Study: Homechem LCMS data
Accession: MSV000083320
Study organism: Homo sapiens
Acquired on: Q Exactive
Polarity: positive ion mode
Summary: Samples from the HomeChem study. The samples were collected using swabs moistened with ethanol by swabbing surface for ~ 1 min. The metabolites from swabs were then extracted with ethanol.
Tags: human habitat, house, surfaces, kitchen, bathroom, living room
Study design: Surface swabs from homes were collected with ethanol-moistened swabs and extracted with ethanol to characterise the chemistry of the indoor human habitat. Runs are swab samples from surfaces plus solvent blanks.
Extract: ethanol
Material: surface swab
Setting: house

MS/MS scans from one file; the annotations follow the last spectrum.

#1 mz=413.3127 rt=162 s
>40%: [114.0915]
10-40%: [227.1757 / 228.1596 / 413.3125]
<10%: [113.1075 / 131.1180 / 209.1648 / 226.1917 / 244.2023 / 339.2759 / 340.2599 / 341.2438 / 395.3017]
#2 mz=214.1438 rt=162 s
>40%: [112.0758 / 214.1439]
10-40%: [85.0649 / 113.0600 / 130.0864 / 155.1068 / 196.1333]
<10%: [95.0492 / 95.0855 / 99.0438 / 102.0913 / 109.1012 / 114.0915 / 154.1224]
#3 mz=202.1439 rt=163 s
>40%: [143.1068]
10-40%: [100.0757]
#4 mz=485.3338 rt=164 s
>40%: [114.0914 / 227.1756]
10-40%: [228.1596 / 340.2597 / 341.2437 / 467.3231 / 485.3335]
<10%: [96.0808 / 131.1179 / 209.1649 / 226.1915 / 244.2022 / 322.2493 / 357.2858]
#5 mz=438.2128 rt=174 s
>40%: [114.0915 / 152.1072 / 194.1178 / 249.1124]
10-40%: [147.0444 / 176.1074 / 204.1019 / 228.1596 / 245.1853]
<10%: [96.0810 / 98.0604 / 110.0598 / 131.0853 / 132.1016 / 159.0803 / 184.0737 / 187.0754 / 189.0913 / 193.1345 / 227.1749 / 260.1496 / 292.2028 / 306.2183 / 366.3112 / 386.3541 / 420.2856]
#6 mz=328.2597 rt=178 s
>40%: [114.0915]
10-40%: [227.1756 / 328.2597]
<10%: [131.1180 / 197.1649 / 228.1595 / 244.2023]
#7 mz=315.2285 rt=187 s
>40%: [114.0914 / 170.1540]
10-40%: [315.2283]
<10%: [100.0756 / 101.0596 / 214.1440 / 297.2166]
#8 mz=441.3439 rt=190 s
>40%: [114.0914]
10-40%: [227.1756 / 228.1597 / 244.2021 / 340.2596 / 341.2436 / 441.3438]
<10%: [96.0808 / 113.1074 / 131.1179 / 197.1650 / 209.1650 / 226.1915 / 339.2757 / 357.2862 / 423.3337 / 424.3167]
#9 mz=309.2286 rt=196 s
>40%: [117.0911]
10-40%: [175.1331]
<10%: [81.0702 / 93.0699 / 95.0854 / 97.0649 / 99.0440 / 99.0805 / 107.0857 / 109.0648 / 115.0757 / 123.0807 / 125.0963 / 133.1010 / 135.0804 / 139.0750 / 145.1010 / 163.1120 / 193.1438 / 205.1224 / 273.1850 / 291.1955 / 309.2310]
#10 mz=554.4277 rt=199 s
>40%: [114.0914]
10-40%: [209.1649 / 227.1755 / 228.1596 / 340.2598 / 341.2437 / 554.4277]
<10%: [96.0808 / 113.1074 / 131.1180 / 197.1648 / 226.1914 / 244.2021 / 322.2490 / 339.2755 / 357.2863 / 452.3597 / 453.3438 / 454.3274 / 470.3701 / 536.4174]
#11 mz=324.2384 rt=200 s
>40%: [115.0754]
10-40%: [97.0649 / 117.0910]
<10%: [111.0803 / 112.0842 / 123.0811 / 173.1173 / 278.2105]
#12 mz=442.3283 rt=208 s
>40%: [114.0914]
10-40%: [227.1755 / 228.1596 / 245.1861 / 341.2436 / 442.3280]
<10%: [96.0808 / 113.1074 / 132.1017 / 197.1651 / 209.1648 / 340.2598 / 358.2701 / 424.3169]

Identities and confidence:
1 (413.3127): Tentative composition C21H41N4O4+.
Peak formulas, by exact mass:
  m/z 413.3125 precursor
  m/z 341.2438 C18H33N2O4+
  m/z 340.2599 C18H34N3O3+
  m/z 244.2023 C12H26N3O2+
  m/z 228.1596 C12H22NO3+
  m/z 227.1757 C12H23N2O2+
  m/z 226.1917 C12H24N3O+
  m/z 209.1648 C12H21N2O+
  m/z 131.1180 C6H15N2O+
  m/z 114.0915 C6H12NO+
2 (214.1438): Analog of GABA-C5:0 (CCCCC(=O)NCCCC(=O)O); mass difference +26.0157, +C2H2. So [M+H]+ of C11H19NO3. The formula is firmer than the structure.
Peak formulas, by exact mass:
  m/z 214.1439 precursor
  m/z 196.1333 C11H18NO2+
  m/z 130.0864 C6H12NO2+
  m/z 113.0600 C6H9O2+
  m/z 112.0758 C6H10NO+
  m/z 95.0492 C6H7O+
  m/z 85.0649 C5H9O+
3 (202.1439): Composition C10H20NO3+; not identified further. (p = 1.00).
Peak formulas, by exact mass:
  m/z 143.1068 C8H15O2+
  m/z 100.0757 C5H10NO+
4 (485.3338): C24H45N4O6+; most likely C24H44N4O6 as [M+H]+. No structure assigned. Class: Carboxylic acids and derivatives. (p = 0.92).
Peak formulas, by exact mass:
  m/z 485.3335 precursor
  m/z 467.3231 C24H43N4O5+
  m/z 341.2437 C18H33N2O4+
  m/z 340.2597 C18H34N3O3+
  m/z 244.2022 C12H26N3O2+
  m/z 228.1596 C12H22NO3+
  m/z 227.1756 C12H23N2O2+
  m/z 226.1915 C12H24N3O+
  m/z 209.1649 C12H21N2O+
  m/z 131.1179 C6H15N2O+
  m/z 114.0914 C6H12NO+
  m/z 96.0808 C6H10N+
5 (438.2128): Composition C22H32NO8+; not identified further. (p = 0.92).
Peak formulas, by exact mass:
  m/z 260.1496 C12H22NO5+
  m/z 249.1124 C14H17O4+
  m/z 228.1596 C12H22NO3+
  m/z 204.1019 C12H14NO2+
  m/z 194.1178 C11H16NO2+
  m/z 187.0754 C12H11O2+
  m/z 176.1074 C11H14NO+
  m/z 159.0803 C11H11O+
  m/z 152.1072 C9H14NO+
  m/z 147.0444 C9H7O2+
  m/z 131.0853 C10H11+
6 (328.2597): C17H34N3O3+; most likely C17H33N3O3 as [M+H]+. No structure assigned. Class: Fatty Acyls. (p = 0.93).
Candidates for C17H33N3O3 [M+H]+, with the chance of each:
  CCCCC(=O)NCCCCCC(=O)NCCCCCC(N)=O (in silico) 0.15
  something else 0.85
Peak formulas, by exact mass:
  m/z 328.2597 precursor
  m/z 244.2023 C12H26N3O2+
  m/z 228.1595 C12H22NO3+
  m/z 227.1756 C12H23N2O2+
  m/z 131.1180 C6H15N2O+
  m/z 114.0915 C6H12NO+
7 (315.2285): C16H31N2O4+; most likely C16H30N2O4 as [M+H]+. No structure assigned. Class: Fatty Acyls. (p = 0.94).
Peak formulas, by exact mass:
  m/z 315.2283 precursor
  m/z 297.2166 C16H29N2O3+
  m/z 214.1440 C11H20NO3+
  m/z 170.1540 C10H20NO+
  m/z 114.0914 C6H12NO+
  m/z 100.0756 C5H10NO+
8 (441.3439): Tentative composition C23H45N4O4+. (p = 0.68).
Peak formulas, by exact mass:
  m/z 441.3438 precursor
  m/z 357.2862 C18H37N4O3+
  m/z 341.2436 C18H33N2O4+
  m/z 340.2596 C18H34N3O3+
  m/z 339.2757 C18H35N4O2+
  m/z 244.2021 C12H26N3O2+
  m/z 228.1597 C12H22NO3+
  m/z 227.1756 C12H23N2O2+
  m/z 226.1915 C12H24N3O+
  m/z 209.1650 C12H21N2O+
  m/z 131.1179 C6H15N2O+
  m/z 114.0914 C6H12NO+
  m/z 96.0808 C6H10N+
9 (309.2286): C15H33O6+; most likely C15H32O6 as [M+H]+. No structure assigned. Class: Organooxygen compounds.
Candidates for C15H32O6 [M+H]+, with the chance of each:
  OCCCOCCCOCCCOCCCOCCCO 0.09
  PPG (5), CC(O)COC(C)COC(C)COC(C)COC(C)CO 0.05
  something else 0.86
Peak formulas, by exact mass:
  m/z 175.1331 C9H19O3+
  m/z 125.0963 C8H13O+
  m/z 123.0807 C8H11O+
  m/z 117.0911 C6H13O2+
  m/z 109.0648 C7H9O+
  m/z 99.0805 C6H11O+
  m/z 99.0440 C5H7O2+
  m/z 93.0699 C7H9+
10 (554.4277): C29H56N5O5+; most likely C29H55N5O5 as [M+H]+. No structure assigned. (p = 0.98).
Peak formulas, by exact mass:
  m/z 554.4277 precursor
  m/z 536.4174 C29H54N5O4+
  m/z 470.3701 C24H48N5O4+
  m/z 454.3274 C24H44N3O5+
  m/z 453.3438 C24H45N4O4+
  m/z 452.3597 C24H46N5O3+
  m/z 357.2863 C18H37N4O3+
  m/z 341.2437 C18H33N2O4+
  m/z 340.2598 C18H34N3O3+
  m/z 339.2755 C18H35N4O2+
  m/z 322.2490 C18H32N3O2+
  m/z 244.2021 C12H26N3O2+
  m/z 228.1596 C12H22NO3+
  m/z 227.1755 C12H23N2O2+
  m/z 226.1914 C12H24N3O+
  m/z 209.1649 C12H21N2O+
  m/z 131.1180 C6H15N2O+
  m/z 114.0914 C6H12NO+
  m/z 96.0808 C6H10N+
11 (324.2384): C15H34NO6+; most likely C15H30O6 as [M+NH4]+. No structure assigned. (p = 0.96).
Peak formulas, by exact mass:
  m/z 173.1173 C9H17O3+
  m/z 117.0910 C6H13O2+
  m/z 115.0754 C6H11O2+
  m/z 111.0803 C7H11O+
  m/z 97.0649 C6H9O+
12 (442.3283): C23H44N3O5+; most likely C23H43N3O5 as [M+H]+. No structure assigned.
Peak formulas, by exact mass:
  m/z 442.3280 precursor
  m/z 424.3169 C23H42N3O4+
  m/z 358.2701 C18H36N3O4+
  m/z 341.2436 C18H33N2O4+
  m/z 340.2598 C18H34N3O3+
  m/z 245.1861 C12H25N2O3+
  m/z 228.1596 C12H22NO3+
  m/z 227.1755 C12H23N2O2+
  m/z 209.1648 C12H21N2O+
  m/z 114.0914 C6H12NO+
  m/z 96.0808 C6H10N+
